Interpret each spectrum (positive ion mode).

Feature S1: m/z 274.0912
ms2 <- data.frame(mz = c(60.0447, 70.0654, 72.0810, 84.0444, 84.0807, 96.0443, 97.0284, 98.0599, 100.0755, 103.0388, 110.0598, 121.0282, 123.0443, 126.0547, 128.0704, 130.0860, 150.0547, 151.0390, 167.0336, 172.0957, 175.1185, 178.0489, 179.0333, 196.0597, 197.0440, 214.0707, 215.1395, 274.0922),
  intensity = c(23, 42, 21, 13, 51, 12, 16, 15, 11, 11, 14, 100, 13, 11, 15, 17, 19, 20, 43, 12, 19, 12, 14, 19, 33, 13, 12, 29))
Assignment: Composition C11H16NO7+; not identified further. tR 0.3 min.
Annotated peaks: 274.0922 = C11H16NO7+ precursor; 214.0707 = C9H12NO5+; 197.0440 = C9H9O5+; 196.0597 = C9H10NO4+; 179.0333 = C9H7O4+; 178.0489 = C9H8NO3+; 172.0957 = C8H14NO3+; 167.0336 = C8H7O4+; 151.0390 = C8H7O3+; 150.0547 = C8H8NO2+; 130.0860 = C6H12NO2+; 128.0704 = C6H10NO2+; 126.0547 = C6H8NO2+; 123.0443 = C7H7O2+; 121.0282 = C7H5O2+; 110.0598 = C6H8NO+; 103.0388 = C4H7O3+; 100.0755 = C5H10NO+; 98.0599 = C5H8NO+; 97.0284 = C5H5O2+; 96.0443 = C5H6NO+; 84.0807 = C5H10N+; 84.0444 = C4H6NO+; 72.0810 = C4H10N+; 70.0654 = C4H8N+; 60.0447 = C2H6NO+

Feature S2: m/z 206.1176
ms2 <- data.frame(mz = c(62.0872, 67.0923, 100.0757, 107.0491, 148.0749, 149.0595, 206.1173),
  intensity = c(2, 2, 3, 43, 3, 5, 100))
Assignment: Composition C12H16NO2+; not identified further. tR 0.6 min.
Annotated peaks: 206.1173 = C12H16NO2+ precursor; 149.0595 = C9H9O2+; 148.0749 = C9H10NO+; 107.0491 = C7H7O+; 100.0757 = C5H10NO+

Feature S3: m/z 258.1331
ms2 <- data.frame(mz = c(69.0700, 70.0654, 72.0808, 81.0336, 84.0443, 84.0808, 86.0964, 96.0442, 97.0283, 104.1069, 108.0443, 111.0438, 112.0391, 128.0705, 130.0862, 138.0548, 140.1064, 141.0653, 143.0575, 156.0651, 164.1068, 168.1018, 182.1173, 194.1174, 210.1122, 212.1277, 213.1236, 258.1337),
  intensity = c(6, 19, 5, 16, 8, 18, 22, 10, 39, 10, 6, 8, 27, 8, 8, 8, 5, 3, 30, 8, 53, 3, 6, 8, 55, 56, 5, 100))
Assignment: Composition C12H20NO5+; not identified further. Likely class: Carboxylic acids and derivatives. tR 0.4 min.
Annotated peaks: 258.1337 = C12H20NO5+ precursor; 212.1277 = C11H18NO3+; 210.1122 = C11H16NO3+; 194.1174 = C11H16NO2+; 182.1173 = C10H16NO2+; 168.1018 = C9H14NO2+; 164.1068 = C10H14NO+; 156.0651 = C7H10NO3+; 140.1064 = C8H14NO+; 138.0548 = C7H8NO2+; 130.0862 = C6H12NO2+; 128.0705 = C6H10NO2+; 112.0391 = C5H6NO2+; 111.0438 = C6H7O2+; 108.0443 = C6H6NO+; 104.1069 = C5H14NO+; 97.0283 = C5H5O2+; 96.0442 = C5H6NO+; 86.0964 = C5H12N+; 84.0808 = C5H10N+; 84.0443 = C4H6NO+; 81.0336 = C5H5O+; 72.0808 = C4H10N+; 70.0654 = C4H8N+; 69.0700 = C5H9+

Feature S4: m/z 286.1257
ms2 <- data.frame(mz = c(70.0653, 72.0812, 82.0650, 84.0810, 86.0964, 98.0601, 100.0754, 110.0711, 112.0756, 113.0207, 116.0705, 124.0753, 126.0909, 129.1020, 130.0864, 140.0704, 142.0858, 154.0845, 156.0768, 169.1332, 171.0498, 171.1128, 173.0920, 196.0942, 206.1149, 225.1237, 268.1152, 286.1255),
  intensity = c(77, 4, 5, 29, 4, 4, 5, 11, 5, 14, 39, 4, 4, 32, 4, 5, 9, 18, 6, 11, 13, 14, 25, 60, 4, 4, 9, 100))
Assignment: Composition C11H21NNaO6+; not identified further. This ion alone may not settle the call. tR 0.4 min.
Annotated peaks: 286.1255 = C11H21NNaO6+ precursor; 268.1152 = C11H19NNaO5+; 206.1149 = C10H17NNaO2+; 196.0942 = C8H15NNaO3+; 154.0845 = C6H13NNaO2+; 142.0858 = C7H12NO2+; 140.0704 = C7H10NO2+; 130.0864 = C6H12NO2+; 126.0909 = C7H12NO+; 124.0753 = C7H10NO+; 116.0705 = C5H10NO2+; 113.0207 = C3H6NaO3+; 112.0756 = C6H10NO+; 100.0754 = C5H10NO+; 98.0601 = C5H8NO+; 86.0964 = C5H12N+; 84.0810 = C5H10N+; 82.0650 = C5H8N+; 72.0812 = C4H10N+; 70.0653 = C4H8N+

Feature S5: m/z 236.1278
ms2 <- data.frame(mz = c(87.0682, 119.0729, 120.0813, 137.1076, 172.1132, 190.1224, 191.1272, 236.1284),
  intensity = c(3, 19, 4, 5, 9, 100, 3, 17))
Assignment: Ion C13H18NO3+, likely [M+H]+ of C13H17NO3; structure open. Likely class: Carboxylic acids and derivatives. tR 0.9 min.
Chance of each structure for C13H17NO3 [M+H]+: 19% CC(=O)C(C)NC(Cc1ccccc1)C(=O)O (in silico); 81% something else
Annotated peaks: 236.1284 = C13H18NO3+ precursor; 190.1224 = C12H16NO+; 120.0813 = C8H10N+; 119.0729 = C8H9N+•

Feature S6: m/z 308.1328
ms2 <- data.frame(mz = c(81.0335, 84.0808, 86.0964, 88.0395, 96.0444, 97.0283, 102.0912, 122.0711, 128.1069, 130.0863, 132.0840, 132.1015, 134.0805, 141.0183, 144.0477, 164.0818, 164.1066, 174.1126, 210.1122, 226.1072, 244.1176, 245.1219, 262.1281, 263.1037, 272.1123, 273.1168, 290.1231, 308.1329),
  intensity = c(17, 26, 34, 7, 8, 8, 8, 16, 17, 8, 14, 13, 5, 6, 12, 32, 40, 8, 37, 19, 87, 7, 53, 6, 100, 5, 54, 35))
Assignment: Ion C12H22NO8+, likely [M+H]+ of C12H21NO8; structure open. Likely class: Carboxylic acids and derivatives. tR 0.4 min.
Chance of each structure for C12H21NO8 [M+H]+: 14% CC(C)CC(NC(=O)C1OC(O)C(O)C(O)C1O)C(=O)O (in silico); 3% CCC(C)C(NC(=O)C1OC(O)C(O)C(O)C1O)C(=O)O (in silico); 83% something else
Annotated peaks: 308.1329 = C12H22NO8+ precursor; 290.1231 = C12H20NO7+; 272.1123 = C12H18NO6+; 262.1281 = C11H20NO6+; 244.1176 = C11H18NO5+; 226.1072 = C11H16NO4+; 210.1122 = C11H16NO3+; 174.1126 = C8H16NO3+; 164.1066 = C10H14NO+; 141.0183 = C6H5O4+; 134.0805 = C5H12NO3+; 132.1015 = C6H14NO2+; 130.0863 = C6H12NO2+; 128.1069 = C7H14NO+; 102.0912 = C5H12NO+; 97.0283 = C5H5O2+; 96.0444 = C5H6NO+; 88.0395 = C3H6NO2+; 86.0964 = C5H12N+; 84.0808 = C5H10N+; 81.0335 = C5H5O+

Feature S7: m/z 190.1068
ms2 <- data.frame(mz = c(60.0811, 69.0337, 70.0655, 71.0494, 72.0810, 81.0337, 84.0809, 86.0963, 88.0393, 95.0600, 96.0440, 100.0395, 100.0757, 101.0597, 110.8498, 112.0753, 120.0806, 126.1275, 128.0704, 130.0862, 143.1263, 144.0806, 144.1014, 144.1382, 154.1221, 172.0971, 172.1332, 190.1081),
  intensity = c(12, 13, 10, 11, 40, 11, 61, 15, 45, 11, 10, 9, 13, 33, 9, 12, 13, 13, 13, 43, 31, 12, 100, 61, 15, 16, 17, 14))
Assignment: Composition C8H16NO4+; not identified further. tR 0.5 min.
Annotated peaks: 190.1081 = C8H16NO4+ precursor; 172.0971 = C8H14NO3+; 144.1014 = C7H14NO2+; 130.0862 = C6H12NO2+; 128.0704 = C6H10NO2+; 112.0753 = C6H10NO+; 101.0597 = C5H9O2+; 100.0757 = C5H10NO+; 100.0395 = C4H6NO2+; 96.0440 = C5H6NO+; 88.0393 = C3H6NO2+; 86.0963 = C5H12N+; 84.0809 = C5H10N+; 81.0337 = C5H5O+; 72.0810 = C4H10N+; 71.0494 = C4H7O+; 70.0655 = C4H8N+; 69.0337 = C4H5O+; 60.0811 = C3H10N+

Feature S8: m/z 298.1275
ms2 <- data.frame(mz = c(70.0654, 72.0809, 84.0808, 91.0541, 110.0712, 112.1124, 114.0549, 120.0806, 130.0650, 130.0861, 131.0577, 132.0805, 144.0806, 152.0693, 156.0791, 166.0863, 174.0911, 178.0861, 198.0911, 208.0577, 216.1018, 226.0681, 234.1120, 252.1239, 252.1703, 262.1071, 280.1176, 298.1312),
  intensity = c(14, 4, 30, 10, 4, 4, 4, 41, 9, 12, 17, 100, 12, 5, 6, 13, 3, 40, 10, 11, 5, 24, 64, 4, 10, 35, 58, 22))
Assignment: Ion C14H20NO6+, likely [M+H]+ of C14H19NO6; structure open. Likely class: Carboxylic acids and derivatives. tR 0.5 min.
Chance of each structure for C14H19NO6 [M+H]+: 24% O=C(O)C(Cc1ccccc1)NCC1(O)OCC(O)C1O; 19% O=C(O)C(Cc1ccccc1)NCC(=O)C(O)C(O)CO; 57% something else
Annotated peaks: 298.1312 = C14H20NO6+ precursor; 280.1176 = C14H18NO5+; 262.1071 = C14H16NO4+; 234.1120 = C13H16NO3+; 216.1018 = C13H14NO2+; 198.0911 = C13H12NO+; 178.0861 = C10H12NO2+; 166.0863 = C9H12NO2+; 144.0806 = C10H10N+; 132.0805 = C9H10N+; 130.0861 = C6H12NO2+; 130.0650 = C9H8N+; 120.0806 = C8H10N+; 114.0549 = C5H8NO2+; 91.0541 = C7H7+; 84.0808 = C5H10N+; 70.0654 = C4H8N+

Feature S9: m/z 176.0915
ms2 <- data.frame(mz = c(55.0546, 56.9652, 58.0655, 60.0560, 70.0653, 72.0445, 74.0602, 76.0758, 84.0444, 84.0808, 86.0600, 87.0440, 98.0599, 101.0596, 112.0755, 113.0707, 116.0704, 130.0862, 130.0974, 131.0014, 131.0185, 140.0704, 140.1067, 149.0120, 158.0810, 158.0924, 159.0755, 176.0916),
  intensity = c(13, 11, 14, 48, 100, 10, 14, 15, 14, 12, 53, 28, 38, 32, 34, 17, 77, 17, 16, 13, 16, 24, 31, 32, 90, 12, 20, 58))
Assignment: Ion C7H14NO4+, likely [M+H]+ of C7H13NO4; structure open. tR 0.3 min.
Chance of each structure for C7H13NO4 [M+H]+: 15% Spermidic acid, O=C(O)CCCNCCC(=O)O; 5% CC(CC(=O)O)NC(C)C(=O)O; 80% something else
Annotated peaks: 176.0916 = C7H14NO4+ precursor; 158.0810 = C7H12NO3+; 140.0704 = C7H10NO2+; 130.0862 = C6H12NO2+; 116.0704 = C5H10NO2+; 112.0755 = C6H10NO+; 101.0596 = C5H9O2+; 98.0599 = C5H8NO+; 87.0440 = C4H7O2+; 86.0600 = C4H8NO+; 84.0808 = C5H10N+; 84.0444 = C4H6NO+; 76.0758 = C3H10NO+; 74.0602 = C3H8NO+; 72.0445 = C3H6NO+; 70.0653 = C4H8N+; 58.0655 = C3H8N+; 55.0546 = C4H7+

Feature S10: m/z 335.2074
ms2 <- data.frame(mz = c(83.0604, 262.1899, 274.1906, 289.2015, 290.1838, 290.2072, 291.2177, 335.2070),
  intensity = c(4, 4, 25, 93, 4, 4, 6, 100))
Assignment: Ion C17H27N4O3+; neutral C17H26N4O3, RDBE 7; structure open. tR 2.3 min.
Annotated peaks: 335.2070 = C17H27N4O3+ precursor; 291.2177 = C16H27N4O+; 289.2015 = C16H25N4O+; 274.1906 = C16H24N3O+; 262.1899 = C15H24N3O+; 83.0604 = C4H7N2+

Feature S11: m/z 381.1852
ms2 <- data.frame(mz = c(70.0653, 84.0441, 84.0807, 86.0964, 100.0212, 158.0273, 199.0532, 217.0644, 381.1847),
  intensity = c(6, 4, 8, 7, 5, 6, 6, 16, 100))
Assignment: Best formula C17H25FN6OS as [M+H]+; not identified further. tR 2.3 min.
Annotated peaks: 381.1847 = C17H26FN6OS+ precursor; 217.0644 = C11H8FN3O+•; 100.0212 = C4H6NS+; 86.0964 = C5H12N+; 84.0807 = C5H10N+; 84.0441 = C4H6NO+; 70.0653 = C4H8N+

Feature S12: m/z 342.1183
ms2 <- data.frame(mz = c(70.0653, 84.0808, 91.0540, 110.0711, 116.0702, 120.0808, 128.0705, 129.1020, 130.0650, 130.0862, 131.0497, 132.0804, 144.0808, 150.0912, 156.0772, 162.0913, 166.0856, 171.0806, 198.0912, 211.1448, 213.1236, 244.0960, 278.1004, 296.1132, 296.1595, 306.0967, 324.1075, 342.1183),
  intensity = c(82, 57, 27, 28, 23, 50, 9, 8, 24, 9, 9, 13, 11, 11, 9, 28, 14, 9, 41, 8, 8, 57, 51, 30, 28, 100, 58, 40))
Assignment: Ion C15H20NO8+, likely [M+H]+ of C15H19NO8; structure open. tR 0.5 min.
Chance of each structure for C15H19NO8 [M+H]+: 15% O=C(O)C(Cc1ccccc1)NC(=O)C1OC(O)C(O)C(O)C1O (in silico); 3% O=CC(O)C(O)C(O)C(O)C(=O)NC(Cc1ccccc1)C(=O)O (in silico); 82% something else
Annotated peaks: 342.1183 = C15H20NO8+ precursor; 324.1075 = C15H18NO7+; 306.0967 = C15H16NO6+; 296.1132 = C14H18NO6+; 244.0960 = C14H14NO3+; 198.0912 = C13H12NO+; 171.0806 = C12H11O+; 166.0856 = C9H12NO2+; 162.0913 = C10H12NO+; 150.0912 = C9H12NO+; 144.0808 = C10H10N+; 132.0804 = C9H10N+; 131.0497 = C9H7O+; 130.0862 = C6H12NO2+; 130.0650 = C9H8N+; 128.0705 = C6H10NO2+; 120.0808 = C8H10N+; 116.0702 = C5H10NO2+; 91.0540 = C7H7+; 84.0808 = C5H10N+; 70.0653 = C4H8N+

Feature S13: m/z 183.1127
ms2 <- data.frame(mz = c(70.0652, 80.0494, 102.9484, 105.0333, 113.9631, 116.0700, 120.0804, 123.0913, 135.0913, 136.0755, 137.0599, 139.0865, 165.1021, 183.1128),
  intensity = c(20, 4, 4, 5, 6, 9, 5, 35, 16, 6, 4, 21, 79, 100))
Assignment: Composition C9H15N2O2+; not identified further. tR 0.8 min.
Annotated peaks: 183.1128 = C9H15N2O2+ precursor; 165.1021 = C9H13N2O+; 139.0865 = C7H11N2O+; 137.0599 = C8H9O2+; 136.0755 = C8H10NO+; 135.0913 = C8H11N2+; 123.0913 = C7H11N2+; 120.0804 = C8H10N+; 116.0700 = C5H10NO2+; 105.0333 = C7H5O+; 80.0494 = C5H6N+; 70.0652 = C4H8N+

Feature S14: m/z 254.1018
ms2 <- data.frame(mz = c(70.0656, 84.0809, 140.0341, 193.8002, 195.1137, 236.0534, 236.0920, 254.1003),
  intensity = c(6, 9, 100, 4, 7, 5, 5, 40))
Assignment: Ion C12H16NO5+, likely [M+H]+ of C12H15NO5; structure open. tR 0.7 min.
Annotated peaks: 254.1003 = C12H16NO5+ precursor; 236.0920 = C12H14NO4+; 140.0341 = C6H6NO3+; 84.0809 = C5H10N+; 70.0656 = C4H8N+

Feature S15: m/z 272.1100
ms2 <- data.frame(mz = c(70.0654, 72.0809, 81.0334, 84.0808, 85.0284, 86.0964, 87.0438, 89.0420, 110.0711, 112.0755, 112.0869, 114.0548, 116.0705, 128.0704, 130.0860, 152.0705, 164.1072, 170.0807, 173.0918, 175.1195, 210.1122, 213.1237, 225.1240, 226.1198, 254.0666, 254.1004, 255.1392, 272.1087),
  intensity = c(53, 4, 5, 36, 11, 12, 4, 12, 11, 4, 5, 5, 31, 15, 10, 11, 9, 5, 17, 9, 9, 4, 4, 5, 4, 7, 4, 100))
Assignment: Composition C10H19NNaO6+; not identified further. This ion alone may not settle the call. tR 0.4 min.
Annotated peaks: 272.1087 = C10H19NNaO6+ precursor; 254.1004 = C10H17NNaO5+; 170.0807 = C8H12NO3+; 152.0705 = C8H10NO2+; 130.0860 = C6H12NO2+; 128.0704 = C6H10NO2+; 116.0705 = C5H10NO2+; 114.0548 = C5H8NO2+; 112.0755 = C6H10NO+; 87.0438 = C4H7O2+; 86.0964 = C5H12N+; 85.0284 = C4H5O2+; 84.0808 = C5H10N+; 81.0334 = C5H5O+; 72.0809 = C4H10N+; 70.0654 = C4H8N+

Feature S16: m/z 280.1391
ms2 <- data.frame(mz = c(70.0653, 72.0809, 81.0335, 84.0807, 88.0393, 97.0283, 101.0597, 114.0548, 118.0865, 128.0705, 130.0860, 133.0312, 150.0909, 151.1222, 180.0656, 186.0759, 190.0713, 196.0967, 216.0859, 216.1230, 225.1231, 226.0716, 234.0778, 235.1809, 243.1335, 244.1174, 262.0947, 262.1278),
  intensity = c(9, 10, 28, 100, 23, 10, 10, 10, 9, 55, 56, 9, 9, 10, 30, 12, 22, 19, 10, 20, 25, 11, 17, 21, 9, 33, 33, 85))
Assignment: Ion C11H22NO7+, likely [M+H]+ of C11H21NO7; structure open. Likely class: Carboxylic acids and derivatives. tR 0.4 min.
Chance of each structure for C11H21NO7 [M+H]+: 14% CC(C)C(NCC(=O)C(O)C(O)C(O)CO)C(=O)O; 11% N-(1-Deoxy-1-fructosyl)valine, CC(C)C(NCC1(O)OC(CO)C(O)C1O)C(=O)O; 9% N-(1-deoxy-fructopyranos-1-yl)-valine betaine, CC(C)C(NCC1(O)OCC(O)C(O)C1O)C(=O)O; 66% something else
Annotated peaks: 262.1278 = C11H20NO6+; 244.1174 = C11H18NO5+; 216.1230 = C10H18NO4+; 216.0859 = C9H14NO5+; 196.0967 = C10H14NO3+; 190.0713 = C7H12NO5+; 186.0759 = C8H12NO4+; 180.0656 = C9H10NO3+; 150.0909 = C9H12NO+; 130.0860 = C6H12NO2+; 128.0705 = C6H10NO2+; 118.0865 = C5H12NO2+; 114.0548 = C5H8NO2+; 101.0597 = C5H9O2+; 97.0283 = C5H5O2+; 88.0393 = C3H6NO2+; 84.0807 = C5H10N+; 81.0335 = C5H5O+; 72.0809 = C4H10N+; 70.0653 = C4H8N+

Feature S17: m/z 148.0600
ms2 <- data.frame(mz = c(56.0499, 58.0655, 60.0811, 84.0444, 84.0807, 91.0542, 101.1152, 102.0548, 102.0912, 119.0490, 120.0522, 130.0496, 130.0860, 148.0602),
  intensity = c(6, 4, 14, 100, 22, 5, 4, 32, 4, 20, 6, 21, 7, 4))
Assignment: Composition C5H10NO4+; not identified further. Likely class: Carboxylic acids and derivatives. tR 0.3 min.
Annotated peaks: 148.0602 = C5H10NO4+ precursor; 130.0496 = C5H8NO3+; 102.0548 = C4H8NO2+; 84.0444 = C4H6NO+; 60.0811 = C3H10N+; 58.0655 = C3H8N+; 56.0499 = C3H6N+

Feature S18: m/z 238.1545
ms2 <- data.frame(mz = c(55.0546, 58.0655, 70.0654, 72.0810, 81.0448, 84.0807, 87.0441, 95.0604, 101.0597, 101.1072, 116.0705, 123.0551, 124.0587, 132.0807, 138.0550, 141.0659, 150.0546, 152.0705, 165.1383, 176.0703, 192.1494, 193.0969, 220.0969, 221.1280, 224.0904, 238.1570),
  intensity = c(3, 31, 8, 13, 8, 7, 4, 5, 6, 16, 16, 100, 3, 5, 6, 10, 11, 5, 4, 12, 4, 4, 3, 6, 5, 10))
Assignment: Composition C12H20N3O2+; not identified further. tR 0.4 min.
Annotated peaks: 238.1570 = C12H20N3O2+ precursor; 221.1280 = C12H17N2O2+; 152.0705 = C8H10NO2+; 150.0546 = C8H8NO2+; 141.0659 = C6H9N2O2+; 138.0550 = C7H8NO2+; 132.0807 = C9H10N+; 123.0551 = C6H7N2O+; 116.0705 = C5H10NO2+; 101.1072 = C5H13N2+; 101.0597 = C5H9O2+; 95.0604 = C5H7N2+; 87.0441 = C4H7O2+; 84.0807 = C5H10N+; 81.0448 = C4H5N2+; 72.0810 = C4H10N+; 70.0654 = C4H8N+; 58.0655 = C3H8N+

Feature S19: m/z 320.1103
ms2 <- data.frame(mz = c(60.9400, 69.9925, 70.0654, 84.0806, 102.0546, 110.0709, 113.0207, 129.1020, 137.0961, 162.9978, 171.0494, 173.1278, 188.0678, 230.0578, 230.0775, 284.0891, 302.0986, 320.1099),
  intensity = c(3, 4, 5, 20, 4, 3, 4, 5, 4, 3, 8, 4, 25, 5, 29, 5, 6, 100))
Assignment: Ion C14H19NNaO6+, likely [M+Na]+ of C14H19NO6; structure open. tR 0.5 min.
Chance of each structure for C14H19NO6 [M+Na]+: 7% O=C(O)C(Cc1ccccc1)NC1OC(CO)C(O)C1O; 6% O=C(O)C(Cc1ccccc1)NCC(=O)C(O)C(O)CO; 5% O=CC(NC(Cc1ccccc1)C(=O)O)C(O)C(O)CO (in silico); 82% something else
Annotated peaks: 320.1099 = C14H19NNaO6+ precursor; 302.0986 = C14H17NNaO5+; 230.0775 = C11H13NNaO3+; 188.0678 = C9H11NNaO2+; 137.0961 = C9H13O+; 113.0207 = C3H6NaO3+; 102.0546 = C4H8NO2+; 84.0806 = C5H10N+; 70.0654 = C4H8N+; 69.9925 = C2NO2+

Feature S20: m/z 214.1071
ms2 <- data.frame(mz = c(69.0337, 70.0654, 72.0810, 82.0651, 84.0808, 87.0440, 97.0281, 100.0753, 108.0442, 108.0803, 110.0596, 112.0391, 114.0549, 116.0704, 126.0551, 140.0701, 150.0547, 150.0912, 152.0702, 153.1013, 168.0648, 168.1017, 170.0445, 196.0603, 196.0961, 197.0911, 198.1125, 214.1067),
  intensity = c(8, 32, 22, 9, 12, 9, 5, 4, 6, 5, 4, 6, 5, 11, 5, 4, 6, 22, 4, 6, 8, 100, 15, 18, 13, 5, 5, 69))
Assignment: Composition C10H16NO4+; not identified further. Likely class: Carboxylic acids and derivatives. tR 0.3 min.
Annotated peaks: 214.1067 = C10H16NO4+ precursor; 196.0961 = C10H14NO3+; 170.0445 = C7H8NO4+; 168.1017 = C9H14NO2+; 168.0648 = C8H10NO3+; 152.0702 = C8H10NO2+; 150.0912 = C9H12NO+; 150.0547 = C8H8NO2+; 126.0551 = C6H8NO2+; 116.0704 = C5H10NO2+; 114.0549 = C5H8NO2+; 112.0391 = C5H6NO2+; 110.0596 = C6H8NO+; 108.0803 = C7H10N+; 108.0442 = C6H6NO+; 97.0281 = C5H5O2+; 87.0440 = C4H7O2+; 84.0808 = C5H10N+; 82.0651 = C5H8N+; 72.0810 = C4H10N+; 70.0654 = C4H8N+; 69.0337 = C4H5O+

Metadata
Sample origin: Mus musculus
Instrument: Q Exactive
Study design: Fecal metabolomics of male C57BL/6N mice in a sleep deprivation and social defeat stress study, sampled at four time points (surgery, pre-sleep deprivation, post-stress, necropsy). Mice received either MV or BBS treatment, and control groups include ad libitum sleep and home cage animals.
Sleep: ad libitum
Latitude and longitude as deposited: 42.06 N, 87.67 W
Material: stool
Method: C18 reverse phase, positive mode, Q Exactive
Strain: C57BL/6N
Time: necropsy
Treatment: BBS (control)
Extract: methanol-water (1:1)
Study: ONR Primary - Stool
MassIVE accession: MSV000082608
